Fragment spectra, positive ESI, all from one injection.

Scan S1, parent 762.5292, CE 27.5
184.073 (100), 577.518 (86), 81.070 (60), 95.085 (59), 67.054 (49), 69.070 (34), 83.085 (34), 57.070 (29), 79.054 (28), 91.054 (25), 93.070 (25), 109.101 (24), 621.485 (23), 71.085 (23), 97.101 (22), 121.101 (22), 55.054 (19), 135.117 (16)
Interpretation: Level 3: PS 34:1 | C40H76NO10P | [M+H]+.
Peaks: m/z 55.054 C4H7+ | m/z 57.070 C4H9+ | m/z 67.054 C5H7+ | m/z 69.070 C5H9+ | m/z 71.085 C5H11+ | m/z 79.054 C6H7+ | m/z 81.070 C6H9+ | m/z 83.085 C6H11+ | m/z 91.054 C7H7+ | m/z 93.070 C7H9+ | m/z 95.085 C7H11+ | m/z 97.101 C7H13+ | m/z 109.101 C8H13+ | m/z 121.101 C9H13+ | m/z 135.117 C10H15+ | m/z 577.518 C37H69O4+ | m/z 621.485 C34H70O7P+

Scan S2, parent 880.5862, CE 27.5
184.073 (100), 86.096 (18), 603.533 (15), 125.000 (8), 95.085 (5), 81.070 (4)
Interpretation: Fragments are those of a phosphatidylcholine. Mass fits PC 44:11, C52H82NO8P, as [M+H]+.
Peaks: m/z 81.070 C6H9+ | m/z 86.096 C5H12N+ | m/z 95.085 C7H11+ | m/z 125.000 C2H6O4P+ | m/z 603.533 C39H71O4+

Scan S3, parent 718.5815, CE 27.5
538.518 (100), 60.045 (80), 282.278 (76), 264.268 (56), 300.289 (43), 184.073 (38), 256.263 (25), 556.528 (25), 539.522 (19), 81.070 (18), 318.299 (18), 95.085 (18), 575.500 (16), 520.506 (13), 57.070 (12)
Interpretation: Ion C40H80NO9+; neutral C40H79NO9, RDBE 2; structure open.
Peaks: m/z 57.070 C4H9+ | m/z 60.045 C2H6NO+ | m/z 81.070 C6H9+ | m/z 95.085 C7H11+ | m/z 256.263 C16H34NO+ | m/z 264.268 C18H34N+ | m/z 282.278 C18H36NO+ | m/z 300.289 C18H38NO2+ | m/z 318.299 C18H40NO3+ | m/z 520.506 C34H66NO2+ | m/z 538.518 C34H68NO3+ | m/z 556.528 C34H70NO4+
